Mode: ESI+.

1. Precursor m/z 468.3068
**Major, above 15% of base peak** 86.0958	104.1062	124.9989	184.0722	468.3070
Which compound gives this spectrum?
Lipid: LPC 14:0 (C22H46NO7P, [M+H]+). Branching and the place of the chain on the backbone are not determined. Retention time: 10.5 min.
Assigned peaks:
86.0958 = C5H12N+
104.1062 = C5H14NO+
124.9989 = C2H6O4P+
184.0722 = C5H15NO4P+
468.3070 = C22H47NO7P+ precursor

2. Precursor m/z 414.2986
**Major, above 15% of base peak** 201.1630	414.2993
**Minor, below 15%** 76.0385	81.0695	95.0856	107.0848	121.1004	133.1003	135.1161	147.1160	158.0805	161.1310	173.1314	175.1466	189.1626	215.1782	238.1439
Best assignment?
Composition C26H40NO3+; not identified further. Class: Steroids and steroid derivatives. Possibly formed in the source. Retention time: 9.3 min.
Assigned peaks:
76.0385 = C2H6NO2+
81.0695 = C6H9+
95.0856 = C7H11+
107.0848 = C8H11+
121.1004 = C9H13+
133.1003 = C10H13+
135.1161 = C10H15+
147.1160 = C11H15+
158.0805 = C7H12NO3+
161.1310 = C12H17+
173.1314 = C13H17+
175.1466 = C13H19+
189.1626 = C14H21+
201.1630 = C15H21+
215.1782 = C16H23+
414.2993 = C26H40NO3+ precursor

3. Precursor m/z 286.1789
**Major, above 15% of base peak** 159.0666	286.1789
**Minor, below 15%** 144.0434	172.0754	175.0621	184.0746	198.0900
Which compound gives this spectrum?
C18H24NO2+ fits the precursor and fragments; [M+H]+ of C18H23NO2. Structure not assigned. Retention time: 10.1 min.
Assigned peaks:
144.0434 = C9H6NO+
159.0666 = C10H9NO+•
172.0754 = C11H10NO+
175.0621 = C10H9NO2+•
184.0746 = C12H10NO+
198.0900 = C13H12NO+ (C5H12O lost)
286.1789 = C18H24NO2+ precursor

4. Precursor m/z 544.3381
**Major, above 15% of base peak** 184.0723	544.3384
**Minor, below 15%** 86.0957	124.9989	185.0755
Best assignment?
lysophosphatidylcholine; LPC 20:4; C28H50NO7P; [M+H]+. The chain is known only by its carbons and double bonds. Retention time: 11.2 min.
Assigned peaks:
86.0957 = C5H12N+
124.9989 = C2H6O4P+
184.0723 = C5H15NO4P+
544.3384 = C28H51NO7P+ precursor

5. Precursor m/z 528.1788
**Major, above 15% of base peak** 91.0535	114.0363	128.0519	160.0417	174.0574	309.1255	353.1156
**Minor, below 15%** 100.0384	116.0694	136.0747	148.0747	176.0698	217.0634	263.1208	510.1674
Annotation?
C26H30N3O7S+; most likely C26H29N3O7S as [M+H]+. No structure assigned. Class: Peptidomimetics. Retention time: 7.7 min.
Ranked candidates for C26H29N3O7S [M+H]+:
CC1(C)SC(C(NC(=O)Cc2ccccc2)C(=O)O)N(C(=O)CNC(=O)Cc2ccccc2)C1C(=O)O, p=0.19
other, p=0.81
Assigned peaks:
91.0535 = C7H7+
100.0384 = C4H6NO2+
114.0363 = C5H8NS+
116.0694 = C5H10NO2+
128.0519 = C6H10NS+
136.0747 = C8H10NO+
148.0747 = C9H10NO+
160.0417 = C6H10NO2S+
174.0574 = C7H12NO2S+
176.0698 = C10H10NO2+
263.1208 = C14H19N2OS+
510.1674 = C26H28N3O6S+ (H2O lost)

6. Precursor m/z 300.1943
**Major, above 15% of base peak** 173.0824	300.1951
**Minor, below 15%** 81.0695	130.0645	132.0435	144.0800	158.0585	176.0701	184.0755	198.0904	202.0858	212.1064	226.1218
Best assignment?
C19H25NO2, [M+H]+: CCCCCCC=CCc1c(C)c(O)c2ccccc2[n+]1[O-] or an isomer (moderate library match). Retention time: 11.1 min.
Assigned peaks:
130.0645 = C9H8N+
132.0435 = C8H6NO+
144.0800 = C10H10N+
158.0585 = C10H8NO+
173.0824 = C11H11NO+•
176.0701 = C10H10NO2+
198.0904 = C13H12NO+
202.0858 = C12H12NO2+ (C7H14 lost)
212.1064 = C14H14NO+ (C5H12O lost)
226.1218 = C15H16NO+ (C4H10O lost)
300.1951 = C19H26NO2+ precursor

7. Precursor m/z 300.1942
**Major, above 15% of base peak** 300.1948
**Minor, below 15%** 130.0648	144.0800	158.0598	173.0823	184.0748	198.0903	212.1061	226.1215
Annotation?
Formula only (level 4): C19H25NO2, [M+H]+. Retention time: 11.1 min.
Assigned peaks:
130.0648 = C9H8N+
144.0800 = C10H10N+
158.0598 = C10H8NO+
173.0823 = C11H11NO+•
184.0748 = C12H10NO+
198.0903 = C13H12NO+
212.1061 = C14H14NO+ (C5H12O lost)
226.1215 = C15H16NO+ (C4H10O lost)
300.1948 = C19H26NO2+ precursor

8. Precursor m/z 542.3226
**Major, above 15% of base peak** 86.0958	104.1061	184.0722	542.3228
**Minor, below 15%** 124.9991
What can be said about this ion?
[M+H]+ of LPC 20:5, C28H48NO7P (rule-based lipid annotation). The chain is known only by its carbons and double bonds. Retention time: 10.9 min.
Assigned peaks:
86.0958 = C5H12N+
104.1061 = C5H14NO+
124.9991 = C2H6O4P+
184.0722 = C5H15NO4P+
542.3228 = C28H49NO7P+ precursor

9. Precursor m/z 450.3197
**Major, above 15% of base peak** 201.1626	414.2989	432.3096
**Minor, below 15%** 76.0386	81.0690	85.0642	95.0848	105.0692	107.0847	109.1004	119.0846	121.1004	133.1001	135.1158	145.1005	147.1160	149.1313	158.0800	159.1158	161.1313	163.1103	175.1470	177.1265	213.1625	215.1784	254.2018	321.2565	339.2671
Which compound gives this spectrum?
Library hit: Glycoursodeoxycholic acid; C26H43NO5; [M+H]+; CC(CCC(=O)NCC(=O)O)C1CCC2C3C(O)CC4CC(O)CCC4(C)C3CCC12C. The isomer glycodeoxycholic acid (CC(CCC(=O)NCC(=O)O)C1CCC2C3CCC4CC(O)CCC4(C)C3CC(O)C12C) fits about as well. (Steroids and steroid derivatives). Retention time: 9.3 min.
Assigned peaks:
76.0386 = C2H6NO2+
81.0690 = C6H9+
85.0642 = C5H9O+
95.0848 = C7H11+
105.0692 = C8H9+
107.0847 = C8H11+
109.1004 = C8H13+
119.0846 = C9H11+
121.1004 = C9H13+
133.1001 = C10H13+
135.1158 = C10H15+
145.1005 = C11H13+
147.1160 = C11H15+
149.1313 = C11H17+
158.0800 = C7H12NO3+
159.1158 = C12H15+
161.1313 = C12H17+
163.1103 = C11H15O+
175.1470 = C13H19+
177.1265 = C12H17O+
201.1626 = C15H21+
213.1625 = C16H21+
215.1784 = C16H23+
321.2565 = C24H33+
339.2671 = C24H35O+
414.2989 = C26H40NO3+ (2 H2O lost)
432.3096 = C26H42NO4+ (H2O lost)

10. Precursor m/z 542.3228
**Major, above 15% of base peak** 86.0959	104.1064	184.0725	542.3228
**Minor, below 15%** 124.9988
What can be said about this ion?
Lipid: LPC 20:5 (C28H48NO7P, [M+H]+). Double-bond position and branching are not determined. Retention time: 10.9 min.
Assigned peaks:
86.0959 = C5H12N+
104.1064 = C5H14NO+
124.9988 = C2H6O4P+
184.0725 = C5H15NO4P+
542.3228 = C28H49NO7P+ precursor

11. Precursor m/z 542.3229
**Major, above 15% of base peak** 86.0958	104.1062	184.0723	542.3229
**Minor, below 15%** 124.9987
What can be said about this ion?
Lipid: LPC 20:5 (C28H48NO7P, [M+H]+). The chain is known only by its carbons and double bonds. Retention time: 10.9 min.
Assigned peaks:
86.0958 = C5H12N+
104.1062 = C5H14NO+
124.9987 = C2H6O4P+
184.0723 = C5H15NO4P+
542.3229 = C28H49NO7P+ precursor

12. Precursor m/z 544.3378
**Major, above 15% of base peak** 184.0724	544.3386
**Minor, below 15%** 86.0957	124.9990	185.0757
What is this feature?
Lipid: LPC 20:4 (C28H50NO7P, [M+H]+). Retention time: 11.2 min.
Assigned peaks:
86.0957 = C5H12N+
124.9990 = C2H6O4P+
184.0724 = C5H15NO4P+
544.3386 = C28H51NO7P+ precursor

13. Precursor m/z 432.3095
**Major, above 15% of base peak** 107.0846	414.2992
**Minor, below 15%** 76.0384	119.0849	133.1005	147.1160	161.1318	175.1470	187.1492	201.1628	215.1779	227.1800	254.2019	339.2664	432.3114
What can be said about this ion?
Composition C26H42NO4+; not identified further. Class: Steroids and steroid derivatives. Possibly formed in the source. Retention time: 9.3 min.
Assigned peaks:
76.0384 = C2H6NO2+
107.0846 = C8H11+
119.0849 = C9H11+
133.1005 = C10H13+
147.1160 = C11H15+
161.1318 = C12H17+
175.1470 = C13H19+
201.1628 = C15H21+
215.1779 = C16H23+
339.2664 = C24H35O+ (C2H7NO3 lost)
414.2992 = C26H40NO3+ (H2O lost)
432.3114 = C26H42NO4+ precursor

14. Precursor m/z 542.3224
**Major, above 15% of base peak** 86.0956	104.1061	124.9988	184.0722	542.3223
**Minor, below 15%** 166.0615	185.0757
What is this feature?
lysophosphatidylcholine; LPC 20:5; C28H48NO7P; [M+H]+. Double-bond position and branching are not determined. Retention time: 10.8 min.
Assigned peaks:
86.0956 = C5H12N+
104.1061 = C5H14NO+
124.9988 = C2H6O4P+
166.0615 = C5H13NO3P+
184.0722 = C5H15NO4P+
542.3223 = C28H49NO7P+ precursor

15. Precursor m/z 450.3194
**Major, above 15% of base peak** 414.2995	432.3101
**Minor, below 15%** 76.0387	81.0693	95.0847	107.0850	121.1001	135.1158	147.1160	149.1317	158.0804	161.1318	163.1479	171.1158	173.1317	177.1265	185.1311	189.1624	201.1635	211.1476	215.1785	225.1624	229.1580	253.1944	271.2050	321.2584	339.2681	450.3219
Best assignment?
Tentative: Glycoursodeoxycholic acid (C26H43NO5, [M+H]+), CC(CCC(=O)NCC(=O)O)C1CCC2C3C(O)CC4CC(O)CCC4(C)C3CCC12C, or a close isomer. The isomer glycodeoxycholic acid (CC(CCC(=O)NCC(=O)O)C1CCC2C3CCC4CC(O)CCC4(C)C3CC(O)C12C) fits about as well. Compound class: Steroids and steroid derivatives. Retention time: 9.5 min.
Assigned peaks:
76.0387 = C2H6NO2+
81.0693 = C6H9+
95.0847 = C7H11+
107.0850 = C8H11+
121.1001 = C9H13+
135.1158 = C10H15+
147.1160 = C11H15+
149.1317 = C11H17+
158.0804 = C7H12NO3+
161.1318 = C12H17+
163.1479 = C12H19+
173.1317 = C13H17+
177.1265 = C12H17O+
185.1311 = C14H17+
189.1624 = C14H21+
201.1635 = C15H21+
211.1476 = C16H19+
215.1785 = C16H23+
229.1580 = C16H21O+
414.2995 = C26H40NO3+ (2 H2O lost)
450.3219 = C26H44NO5+ precursor

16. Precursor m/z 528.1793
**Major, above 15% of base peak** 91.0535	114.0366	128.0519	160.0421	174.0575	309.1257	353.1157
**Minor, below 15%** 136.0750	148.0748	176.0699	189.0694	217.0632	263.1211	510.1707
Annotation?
C26H30N3O7S+; most likely C26H29N3O7S as [M+H]+. No structure assigned. Class: Peptidomimetics. Retention time: 7.8 min.
Ranked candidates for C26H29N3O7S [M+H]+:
CC1(C)SC(C(NC(=O)Cc2ccccc2)C(=O)O)N(C(=O)CNC(=O)Cc2ccccc2)C1C(=O)O, p=0.19
other, p=0.81
Assigned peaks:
91.0535 = C7H7+
114.0366 = C5H8NS+
128.0519 = C6H10NS+
136.0750 = C8H10NO+
148.0748 = C9H10NO+
160.0421 = C6H10NO2S+
174.0575 = C7H12NO2S+
176.0699 = C10H10NO2+
189.0694 = C15H9+
263.1211 = C10H19N2O6+

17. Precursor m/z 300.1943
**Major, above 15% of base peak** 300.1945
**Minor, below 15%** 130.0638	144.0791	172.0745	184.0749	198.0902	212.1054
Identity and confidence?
Formula C19H25NO2 ([M+H]+), rings plus double bonds: 8. No structure assigned. Retention time: 11.1 min.
Assigned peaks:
130.0638 = C9H8N+
144.0791 = C10H10N+
172.0745 = C11H10NO+
184.0749 = C12H10NO+
198.0902 = C13H12NO+
212.1054 = C14H14NO+ (C5H12O lost)
300.1945 = C19H26NO2+ precursor

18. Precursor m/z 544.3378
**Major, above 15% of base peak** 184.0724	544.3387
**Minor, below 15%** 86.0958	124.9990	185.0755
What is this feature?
[M+H]+ of LPC 20:4, C28H50NO7P (rule-based lipid annotation). Double-bond position and branching are not determined. Retention time: 11.2 min.
Assigned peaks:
86.0958 = C5H12N+
124.9990 = C2H6O4P+
184.0724 = C5H15NO4P+
544.3387 = C28H51NO7P+ precursor

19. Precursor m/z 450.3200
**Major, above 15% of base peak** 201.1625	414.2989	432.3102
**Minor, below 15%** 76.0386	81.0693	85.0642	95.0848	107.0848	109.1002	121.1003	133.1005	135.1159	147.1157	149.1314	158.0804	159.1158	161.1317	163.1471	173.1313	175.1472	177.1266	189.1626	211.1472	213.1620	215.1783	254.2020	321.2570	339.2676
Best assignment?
Neutral formula C26H43NO5 ([M+H]+); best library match Glycoursodeoxycholic acid, SMILES C(C)(CCC(=O)NCC(=O)O)C1CCC2C3C(O)CC4CC(O)CCC4(C)C3CCC12C. Alternative with the same formula: glycodeoxycholic acid (CC(CCC(=O)NCC(=O)O)C1CCC2C3CCC4CC(O)CCC4(C)C3CC(O)C12C). (Steroids and steroid derivatives). Retention time: 9.2 min.
Assigned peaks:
76.0386 = C2H6NO2+
81.0693 = C6H9+
85.0642 = C5H9O+
95.0848 = C7H11+
107.0848 = C8H11+
109.1002 = C8H13+
121.1003 = C9H13+
133.1005 = C10H13+
135.1159 = C10H15+
147.1157 = C11H15+
149.1314 = C11H17+
158.0804 = C7H12NO3+
159.1158 = C12H15+
161.1317 = C12H17+
163.1471 = C12H19+
173.1313 = C13H17+
175.1472 = C13H19+
177.1266 = C12H17O+
189.1626 = C14H21+
201.1625 = C15H21+
211.1472 = C16H19+
213.1620 = C16H21+
215.1783 = C16H23+
321.2570 = C24H33+
339.2676 = C24H35O+
414.2989 = C26H40NO3+ (2 H2O lost)

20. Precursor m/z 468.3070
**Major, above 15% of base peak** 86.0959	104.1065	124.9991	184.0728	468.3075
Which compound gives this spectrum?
Level 3: LPC 14:0 | C22H46NO7P | [M+H]+. The spectrum gives chain length, not branching or attachment site. Retention time: 10.5 min.
Assigned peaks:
86.0959 = C5H12N+
104.1065 = C5H14NO+
124.9991 = C2H6O4P+
184.0728 = C5H15NO4P+
468.3075 = C22H47NO7P+ precursor

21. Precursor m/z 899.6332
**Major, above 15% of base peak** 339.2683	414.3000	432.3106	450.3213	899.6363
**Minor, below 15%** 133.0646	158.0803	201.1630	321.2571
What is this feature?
Composition C52H87N2O10+; not identified further. Class: Steroids and steroid derivatives. Retention time: 9.3 min.
Assigned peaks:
133.0646 = C9H9O+
158.0803 = C7H12NO3+
201.1630 = C15H21+
321.2571 = C24H33+
414.3000 = C29H38N2+•
432.3106 = C29H40N2O+•
450.3213 = C29H42N2O2+•
899.6363 = C52H87N2O10+ precursor

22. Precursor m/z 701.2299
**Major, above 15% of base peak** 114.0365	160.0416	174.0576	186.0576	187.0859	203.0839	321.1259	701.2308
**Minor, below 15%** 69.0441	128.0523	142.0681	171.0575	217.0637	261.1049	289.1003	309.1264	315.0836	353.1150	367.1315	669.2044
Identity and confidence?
Unassigned. Retention time: 9.6 min.

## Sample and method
Source: Mus musculus
MS platform: impact II
Preparation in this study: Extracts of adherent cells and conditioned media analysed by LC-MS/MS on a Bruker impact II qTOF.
Time: 3 h post exposure
Material: conditioned medium
Strain: LA-4
Treatment: exposed to B. thailandensis
Study: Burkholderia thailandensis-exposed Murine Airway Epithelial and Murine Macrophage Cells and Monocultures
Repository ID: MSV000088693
